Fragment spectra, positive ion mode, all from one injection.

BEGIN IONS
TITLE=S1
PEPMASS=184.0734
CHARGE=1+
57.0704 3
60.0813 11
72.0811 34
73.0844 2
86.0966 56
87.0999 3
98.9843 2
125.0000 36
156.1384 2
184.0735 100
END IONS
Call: [M+H]+ of Phosphocholine (C5H14NO4P); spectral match. C[N+](C)(C)CCOP(=O)([O-])O. Retention 18 s.
Assigned peaks: 184.0735 C5H15NO4P+ (precursor); 125.0000 C2H6O4P+ loss of C3H9N; 98.9843 H4O4P+ loss of C5H11N; 86.0966 C5H12N+ loss of H3PO4; 72.0811 C4H10N+; 60.0813 C3H10N+ protonated trimethylamine

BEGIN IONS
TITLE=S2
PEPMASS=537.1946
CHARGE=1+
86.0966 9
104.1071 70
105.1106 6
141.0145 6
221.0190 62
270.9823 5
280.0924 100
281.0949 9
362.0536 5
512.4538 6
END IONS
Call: The ion is C16H40N2NaO12P2+. Class: Glycerophospholipids. Retention 25 s.
Assigned peaks: 280.0924 C8H20NNaO6P+; 104.1071 C5H14NO+; 86.0966 C5H12N+

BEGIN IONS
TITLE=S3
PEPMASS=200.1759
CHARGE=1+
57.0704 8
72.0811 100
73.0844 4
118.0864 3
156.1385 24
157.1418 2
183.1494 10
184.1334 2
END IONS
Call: Likely formula C10H18N2O ([M+NH4]+, ion C10H22N3O+). Retention 48 s.
Assigned peaks: 183.1494 C10H19N2O+ loss of NH3; 156.1385 C9H18NO+ loss of CH4N2; 72.0811 C4H10N+; 57.0704 C4H9+

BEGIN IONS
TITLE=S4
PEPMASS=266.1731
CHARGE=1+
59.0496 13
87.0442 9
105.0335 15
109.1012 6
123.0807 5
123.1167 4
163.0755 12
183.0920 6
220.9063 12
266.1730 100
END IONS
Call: The ion is C13H25NNaO3+. Another ion of the same compound would help confirm this. Retention 218 s.
Assigned peaks: 266.1730 C13H25NNaO3+ (precursor); 123.1167 C9H15+; 123.0807 C8H11O+; 109.1012 C8H13+; 105.0335 C7H5O+; 87.0442 C4H7O2+; 59.0496 C3H7O+

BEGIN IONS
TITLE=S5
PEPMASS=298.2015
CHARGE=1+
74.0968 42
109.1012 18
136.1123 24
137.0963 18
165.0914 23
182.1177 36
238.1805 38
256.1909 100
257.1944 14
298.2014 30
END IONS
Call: The ion is C16H28NO4+. Retention 243 s.
Assigned peaks: 298.2014 C16H28NO4+ (precursor); 256.1909 C14H26NO3+ loss of C2H2O; 238.1805 C14H24NO2+ loss of C2H4O2; 182.1177 C10H16NO2+; 165.0914 C10H13O2+; 137.0963 C9H13O+; 136.1123 C9H14N+; 109.1012 C8H13+; 74.0968 C4H12N+

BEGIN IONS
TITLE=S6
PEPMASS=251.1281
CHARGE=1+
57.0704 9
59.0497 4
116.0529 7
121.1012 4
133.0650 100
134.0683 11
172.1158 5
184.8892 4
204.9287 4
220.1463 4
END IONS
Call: Likely formula C14H18O4 ([M+H]+, ion C14H19O4+). Retention 286 s.
Assigned peaks: 133.0650 C9H9O+; 121.1012 C9H13+; 59.0497 C3H7O+; 57.0704 C4H9+

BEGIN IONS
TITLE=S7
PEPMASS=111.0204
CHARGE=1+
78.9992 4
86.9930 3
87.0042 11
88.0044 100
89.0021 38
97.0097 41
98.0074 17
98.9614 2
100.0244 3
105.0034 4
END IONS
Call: No confident match or formula. Retention 290 s.

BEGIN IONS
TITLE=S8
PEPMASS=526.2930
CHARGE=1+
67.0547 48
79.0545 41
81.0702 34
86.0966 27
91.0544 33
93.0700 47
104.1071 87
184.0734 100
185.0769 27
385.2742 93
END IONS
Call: The ion is C27H45NO7P+. Class: Glycerophospholipids. Retention 291 s.
Assigned peaks: 385.2742 C25H37O3+; 184.0734 C5H15NO4P+; 104.1071 C5H14NO+; 93.0700 C7H9+; 91.0544 C7H7+; 86.0966 C5H12N+; 81.0702 C6H9+; 79.0545 C6H7+; 67.0547 C5H7+

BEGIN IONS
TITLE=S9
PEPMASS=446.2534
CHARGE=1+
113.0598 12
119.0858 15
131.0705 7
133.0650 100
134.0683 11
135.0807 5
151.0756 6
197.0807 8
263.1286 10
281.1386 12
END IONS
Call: Likely formula C25H32O6 ([M+NH4]+, ion C25H36NO6+). Retention 293 s.
Candidates for C25H32O6 [M+NH4]+, with the chance of each: Cc1ccc(C2OC3COC(c4ccc(C(C)C)cc4)OC3C(C(O)CO)O2)cc1C 0.18; Cc1ccc(C2OCC3OC(c4ccc(C(C)C)cc4)OC(C(O)CO)C3O2)cc1C 0.10; Cc1ccc(C2OC(C(O)CO)C3OC(c4ccc(C)c(C)c4)OC(C)C3O2)cc1C 0.05; other 0.67
Assigned peaks: 281.1386 C15H21O5+; 263.1286 C15H19O4+; 197.0807 C10H13O4+; 151.0756 C9H11O2+; 135.0807 C9H11O+; 133.0650 C9H9O+; 131.0705 C6H11O3+; 119.0858 C9H11+; 113.0598 C6H9O2+

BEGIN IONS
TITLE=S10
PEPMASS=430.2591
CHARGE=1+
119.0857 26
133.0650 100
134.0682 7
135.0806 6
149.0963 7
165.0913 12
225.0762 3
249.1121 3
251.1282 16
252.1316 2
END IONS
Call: Formula only (level 4): ion C25H36NO5+; adduct uncertain. Retention 296 s.
Assigned peaks: 251.1282 C14H19O4+; 165.0913 C10H13O2+; 149.0963 C10H13O+; 135.0806 C9H11O+; 133.0650 C9H9O+; 119.0857 C9H11+

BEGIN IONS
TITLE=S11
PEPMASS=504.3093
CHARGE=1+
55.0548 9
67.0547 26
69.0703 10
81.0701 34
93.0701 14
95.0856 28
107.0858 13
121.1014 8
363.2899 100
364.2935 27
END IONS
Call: Lipid: LPE 20:3 (C25H46NO7P, [M+H]+). Double-bond position and branching are not determined. Retention 299 s.
Assigned peaks: 363.2899 C23H39O3+; 121.1014 C9H13+; 107.0858 C8H11+; 95.0856 C7H11+; 93.0701 C7H9+; 81.0701 C6H9+; 69.0703 C5H9+; 67.0547 C5H7+; 55.0548 C4H7+

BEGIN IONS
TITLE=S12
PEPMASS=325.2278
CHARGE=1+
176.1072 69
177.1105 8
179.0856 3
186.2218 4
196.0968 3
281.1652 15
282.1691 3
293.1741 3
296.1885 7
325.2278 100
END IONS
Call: The ion is C21H29N2O+. Class: Benzene and substituted derivatives. Retention 316 s.
Assigned peaks: 325.2278 C21H29N2O+ (precursor); 281.1652 C18H21N2O+ loss of C3H8; 179.0856 C14H11+; 176.1072 C11H14NO+

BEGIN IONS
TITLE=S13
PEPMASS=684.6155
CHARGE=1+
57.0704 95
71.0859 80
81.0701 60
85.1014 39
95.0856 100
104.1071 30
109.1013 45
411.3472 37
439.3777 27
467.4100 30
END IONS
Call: The ion is C41H82NO6+. Class: Glycerolipids. Retention 333 s.
Assigned peaks: 467.4100 C29H55O4+; 439.3777 C27H51O4+; 411.3472 C25H47O4+; 109.1013 C8H13+; 95.0856 C7H11+; 85.1014 C6H13+; 81.0701 C6H9+; 71.0859 C5H11+; 57.0704 C4H9+

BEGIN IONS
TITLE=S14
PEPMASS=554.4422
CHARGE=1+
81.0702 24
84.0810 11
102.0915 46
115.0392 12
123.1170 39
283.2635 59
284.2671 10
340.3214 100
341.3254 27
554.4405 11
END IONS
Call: The ion is C32H60NO6+. Class: Fatty Acyls. Retention 354 s.
Assigned peaks: 554.4405 C32H60NO6+ (precursor); 340.3214 C21H42NO2+; 283.2635 C18H35O2+; 123.1170 C9H15+; 115.0392 C5H7O3+; 102.0915 C5H12NO+; 84.0810 C5H10N+; 81.0702 C6H9+

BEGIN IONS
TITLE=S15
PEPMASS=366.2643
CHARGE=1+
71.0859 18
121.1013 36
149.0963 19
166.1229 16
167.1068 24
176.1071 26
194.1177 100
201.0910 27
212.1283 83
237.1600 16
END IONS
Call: The ion is C21H36NO4+. Retention 362 s.
Assigned peaks: 212.1283 C11H18NO3+; 201.0910 C13H13O2+; 194.1177 C11H16NO2+; 176.1071 C11H14NO+; 167.1068 C10H15O2+; 166.1229 C10H16NO+; 149.0963 C10H13O+; 121.1013 C9H13+; 71.0859 C5H11+

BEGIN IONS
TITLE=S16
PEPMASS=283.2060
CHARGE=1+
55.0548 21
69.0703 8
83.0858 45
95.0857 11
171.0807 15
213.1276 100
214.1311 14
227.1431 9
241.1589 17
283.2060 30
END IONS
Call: The ion is C20H27O+. Retention 362 s.
Candidates for C20H26O [M+H]+, with the chance of each: CC(C)=CCCc1c(C)ccc2cc(C(C)C)c(O)cc12 0.08; 5,5,9-trimethyl-3-propan-2-yl-7,8-dihydro-6H-anthracen-2-ol, Cc1c2c(cc3cc(C(C)C)c(O)cc13)C(C)(C)CCC2 0.07; other 0.85
Assigned peaks: 283.2060 C20H27O+ (precursor); 241.1589 C17H21O+ loss of C3H6; 227.1431 C16H19O+ loss of C4H8; 213.1276 C15H17O+ loss of C5H10; 171.0807 C12H11O+; 95.0857 C7H11+; 83.0858 C6H11+; 69.0703 C5H9+; 55.0548 C4H7+

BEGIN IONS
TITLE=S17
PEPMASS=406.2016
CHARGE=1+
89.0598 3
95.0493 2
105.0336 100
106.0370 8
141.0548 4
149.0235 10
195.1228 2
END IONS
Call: Formula only (level 4): C25H27NO4, [M+H]+. Retention 374 s.
Assigned peaks: 149.0235 C8H5O3+; 105.0336 C7H5O+

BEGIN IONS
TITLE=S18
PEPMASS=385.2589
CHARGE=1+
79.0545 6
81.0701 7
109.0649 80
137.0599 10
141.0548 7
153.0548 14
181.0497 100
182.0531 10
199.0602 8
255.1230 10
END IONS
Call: Likely formula C21H36O6 ([M+H]+, ion C21H37O6+). Retention 378 s.
Candidates for C21H36O6 [M+H]+, with the chance of each: tributyl cyclohexane-1,2,3-tricarboxylate, CCCCOC(=O)C1CCCC(C(=O)OCCCC)C1C(=O)OCCCC 0.22; tributyl cyclohexane-1,2,4-tricarboxylate, CCCCOC(=O)C1CCC(C(=O)OCCCC)C(C(=O)OCCCC)C1 0.15; tris(2-methylpropyl) cyclohexane-1,2,3-tricarboxylate, CC(C)COC(=O)C1CCCC(C(=O)OCC(C)C)C1C(=O)OCC(C)C 0.09; tributyl cyclohexane-1,3,5-tricarboxylate, CCCCOC(=O)C1CC(C(=O)OCCCC)CC(C(=O)OCCCC)C1 0.06; tris(2-methylpropyl) cyclohexane-1,2,4-tricarboxylate, CC(C)COC(=O)C1CCC(C(=O)OCC(C)C)C(C(=O)OCC(C)C)C1 0.06; other 0.42
Assigned peaks: 255.1230 C13H19O5+; 199.0602 C9H11O5+; 181.0497 C9H9O4+; 153.0548 C8H9O3+; 141.0548 C7H9O3+; 137.0599 C8H9O2+; 109.0649 C7H9O+; 81.0701 C6H9+; 79.0545 C6H7+

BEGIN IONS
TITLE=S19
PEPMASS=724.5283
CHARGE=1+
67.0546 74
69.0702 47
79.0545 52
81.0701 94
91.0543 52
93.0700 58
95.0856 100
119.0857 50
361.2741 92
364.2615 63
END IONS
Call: The ion is C41H75NO7P+. Class: Glycerophospholipids. Retention 393 s.
Assigned peaks: 364.2615 C18H39NO4P+; 361.2741 C23H37O3+; 119.0857 C9H11+; 95.0856 C7H11+; 93.0700 C7H9+; 91.0543 C7H7+; 81.0701 C6H9+; 79.0545 C6H7+; 69.0702 C5H9+; 67.0546 C5H7+

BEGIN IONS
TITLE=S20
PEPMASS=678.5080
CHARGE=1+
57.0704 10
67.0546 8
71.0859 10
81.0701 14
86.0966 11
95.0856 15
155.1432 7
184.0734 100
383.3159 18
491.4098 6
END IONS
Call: phosphatidylcholine; PC 28:0; C36H72NO8P; [M+H]+. Retention 399 s.
Assigned peaks: 383.3159 C23H43O4+; 184.0734 C5H15NO4P+; 155.1432 C10H19O+; 95.0856 C7H11+; 86.0966 C5H12N+; 81.0701 C6H9+; 71.0859 C5H11+; 67.0546 C5H7+; 57.0704 C4H9+

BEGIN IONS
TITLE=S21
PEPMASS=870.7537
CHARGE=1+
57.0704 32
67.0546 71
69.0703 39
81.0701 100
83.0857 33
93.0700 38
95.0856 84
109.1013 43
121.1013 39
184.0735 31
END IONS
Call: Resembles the [M+NH4]+ spectrum of TG 56:6 (m/z 924.8015); the precursor differs by -C4H6. (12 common, 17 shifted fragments) That gives C55H96O6 ([M+NH4]+). The scaffold is a hypothesis. Retention 401 s.
Assigned peaks: 121.1013 C9H13+; 109.1013 C8H13+; 95.0856 C7H11+; 93.0700 C7H9+; 83.0857 C6H11+; 81.0701 C6H9+; 69.0703 C5H9+; 67.0546 C5H7+; 57.0704 C4H9+

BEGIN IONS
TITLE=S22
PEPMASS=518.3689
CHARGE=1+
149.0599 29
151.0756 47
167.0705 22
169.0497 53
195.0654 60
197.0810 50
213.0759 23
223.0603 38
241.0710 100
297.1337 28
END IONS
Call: Likely formula C27H48O8 ([M+NH4]+, ion C27H52NO8+). Retention 403 s.
Assigned peaks: 241.0710 C11H13O6+; 223.0603 C11H11O5+; 213.0759 C10H13O5+; 197.0810 C10H13O4+; 195.0654 C10H11O4+; 169.0497 C8H9O4+; 167.0705 C9H11O3+; 151.0756 C9H11O2+; 149.0599 C9H9O2+

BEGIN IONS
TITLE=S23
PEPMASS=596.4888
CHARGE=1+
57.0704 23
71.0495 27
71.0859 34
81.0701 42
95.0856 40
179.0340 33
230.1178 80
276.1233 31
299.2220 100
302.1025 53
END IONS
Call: The ion is C35H66NO6+. Class: Glycerolipids. Retention 405 s.
Assigned peaks: 299.2220 C17H31O4+; 230.1178 C14H16NO2+; 179.0340 C9H7O4+; 95.0856 C7H11+; 81.0701 C6H9+; 71.0859 C5H11+; 71.0495 C4H7O+; 57.0704 C4H9+

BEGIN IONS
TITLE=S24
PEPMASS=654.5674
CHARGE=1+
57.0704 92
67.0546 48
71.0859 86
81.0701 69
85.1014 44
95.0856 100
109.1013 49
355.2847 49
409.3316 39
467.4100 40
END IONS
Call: The ion is C39H76NO6+. Retention 413 s.
Assigned peaks: 467.4100 C29H55O4+; 409.3316 C25H45O4+; 355.2847 C21H39O4+; 109.1013 C8H13+; 95.0856 C7H11+; 85.1014 C6H13+; 81.0701 C6H9+; 71.0859 C5H11+; 67.0546 C5H7+; 57.0704 C4H9+

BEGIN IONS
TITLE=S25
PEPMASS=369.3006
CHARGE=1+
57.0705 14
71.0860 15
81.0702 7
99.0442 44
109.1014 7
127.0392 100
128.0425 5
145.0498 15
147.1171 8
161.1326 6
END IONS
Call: Likely formula C22H40O4 ([M+H]+, ion C22H41O4+). Class: Fatty Acyls. Retention 431 s.
Assigned peaks: 161.1326 C12H17+; 147.1171 C11H15+; 145.0498 C6H9O4+; 127.0392 C6H7O3+; 109.1014 C8H13+; 99.0442 C5H7O2+; 81.0702 C6H9+; 71.0860 C5H11+; 57.0705 C4H9+

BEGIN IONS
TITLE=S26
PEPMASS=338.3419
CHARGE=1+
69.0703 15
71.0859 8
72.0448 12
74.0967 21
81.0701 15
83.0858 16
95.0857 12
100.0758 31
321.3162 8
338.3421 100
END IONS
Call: The ion is C22H44NO+. Retention 433 s.
Assigned peaks: 338.3421 C22H44NO+ (precursor); 321.3162 C22H41O+ loss of NH3; 100.0758 C5H10NO+; 95.0857 C7H11+; 83.0858 C6H11+; 81.0701 C6H9+; 74.0967 C4H12N+; 72.0448 C3H6NO+; 71.0859 C5H11+; 69.0703 C5H9+

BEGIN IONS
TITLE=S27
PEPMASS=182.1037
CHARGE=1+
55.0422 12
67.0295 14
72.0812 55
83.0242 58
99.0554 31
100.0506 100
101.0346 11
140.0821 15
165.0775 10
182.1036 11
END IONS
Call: Likely formula C7H11N5O ([M+H]+, ion C7H12N5O+). Retention 467 s.
Assigned peaks: 182.1036 C7H12N5O+ (precursor); 165.0775 C7H9N4O+ loss of NH3; 140.0821 C6H10N3O+ loss of CH2N2; 100.0506 C3H6N3O+ loss of C4H6N2; 99.0554 C4H7N2O+ loss of C3H5N3; 83.0242 C3H3N2O+ loss of C4H9N3; 72.0812 C4H10N+; 67.0295 C3H3N2+

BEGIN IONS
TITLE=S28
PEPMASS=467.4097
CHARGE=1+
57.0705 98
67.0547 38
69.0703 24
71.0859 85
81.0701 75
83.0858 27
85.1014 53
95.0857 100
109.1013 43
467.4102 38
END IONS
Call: The ion is C29H55O4+. Class: Glycerolipids. Retention 472 s.
Assigned peaks: 467.4102 C29H55O4+ (precursor); 109.1013 C8H13+; 95.0857 C7H11+; 85.1014 C6H13+; 83.0858 C6H11+; 81.0701 C6H9+; 71.0859 C5H11+; 69.0703 C5H9+; 67.0547 C5H7+; 57.0705 C4H9+

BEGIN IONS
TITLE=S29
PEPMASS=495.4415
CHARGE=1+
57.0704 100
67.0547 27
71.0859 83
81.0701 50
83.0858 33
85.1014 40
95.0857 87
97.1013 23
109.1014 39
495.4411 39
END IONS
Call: The ion is C31H59O4+. Class: Glycerolipids. Retention 480 s.
Assigned peaks: 495.4411 C31H59O4+ (precursor); 109.1014 C8H13+; 97.1013 C7H13+; 95.0857 C7H11+; 85.1014 C6H13+; 83.0858 C6H11+; 81.0701 C6H9+; 71.0859 C5H11+; 67.0547 C5H7+; 57.0704 C4H9+

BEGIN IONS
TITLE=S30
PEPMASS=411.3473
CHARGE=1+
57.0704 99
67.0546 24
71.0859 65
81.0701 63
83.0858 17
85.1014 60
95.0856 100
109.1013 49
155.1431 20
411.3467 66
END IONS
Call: The ion is C25H47O4+. Class: Glycerolipids. Retention 484 s.
Assigned peaks: 411.3467 C25H47O4+ (precursor); 155.1431 C10H19O+; 109.1013 C8H13+; 95.0856 C7H11+; 85.1014 C6H13+; 83.0858 C6H11+; 81.0701 C6H9+; 71.0859 C5H11+; 67.0546 C5H7+; 57.0704 C4H9+

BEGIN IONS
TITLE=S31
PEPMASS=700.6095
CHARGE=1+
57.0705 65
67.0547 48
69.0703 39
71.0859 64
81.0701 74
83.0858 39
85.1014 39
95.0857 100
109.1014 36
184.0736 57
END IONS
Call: Formula only (level 4): ion C41H82NO7+; adduct uncertain. Retention 489 s.
Assigned peaks: 184.0736 C9H12O4+•; 109.1014 C8H13+; 95.0857 C7H11+; 85.1014 C6H13+; 83.0858 C6H11+; 81.0701 C6H9+; 71.0859 C5H11+; 69.0703 C5H9+; 67.0547 C5H7+; 57.0705 C4H9+

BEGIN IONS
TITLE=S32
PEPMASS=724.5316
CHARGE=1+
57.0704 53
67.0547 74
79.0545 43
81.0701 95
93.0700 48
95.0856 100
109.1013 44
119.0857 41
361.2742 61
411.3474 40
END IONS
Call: The ion is C41H75NO7P+. Class: Glycerophospholipids. Retention 490 s.
Assigned peaks: 411.3474 C25H47O4+; 361.2742 C23H37O3+; 119.0857 C9H11+; 109.1013 C8H13+; 95.0856 C7H11+; 93.0700 C7H9+; 81.0701 C6H9+; 79.0545 C6H7+; 67.0547 C5H7+; 57.0704 C4H9+

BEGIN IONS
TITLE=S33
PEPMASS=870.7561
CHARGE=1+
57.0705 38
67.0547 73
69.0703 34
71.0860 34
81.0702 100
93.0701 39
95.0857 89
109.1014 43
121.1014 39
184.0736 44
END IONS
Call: Formula only (level 4): C55H96O6, [M+NH4]+. Retention 492 s.
Assigned peaks: 184.0736 C9H12O4+•; 121.1014 C9H13+; 109.1014 C8H13+; 95.0857 C7H11+; 93.0701 C7H9+; 81.0702 C6H9+; 71.0860 C5H11+; 69.0703 C5H9+; 67.0547 C5H7+; 57.0705 C4H9+

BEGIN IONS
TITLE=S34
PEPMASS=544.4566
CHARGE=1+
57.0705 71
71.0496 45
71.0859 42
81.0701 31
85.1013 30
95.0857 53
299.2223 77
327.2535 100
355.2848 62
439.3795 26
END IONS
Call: Likely formula C31H58O6 ([M+NH4]+, ion C31H62NO6+). Class: Glycerolipids. Retention 496 s.
Assigned peaks: 439.3795 C27H51O4+; 355.2848 C21H39O4+; 327.2535 C19H35O4+; 299.2223 C17H31O4+; 95.0857 C7H11+; 85.1013 C6H13+; 81.0701 C6H9+; 71.0859 C5H11+; 71.0496 C4H7O+; 57.0705 C4H9+

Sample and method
Source: Mus musculus
MS platform: Q Exactive
Study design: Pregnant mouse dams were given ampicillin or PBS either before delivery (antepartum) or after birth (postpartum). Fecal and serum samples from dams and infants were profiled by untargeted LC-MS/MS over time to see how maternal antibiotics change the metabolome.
Method: C18 positive mode DDA Q Exactive
Dataset: Maternal Infant Mouse Antibiotics
MassIVE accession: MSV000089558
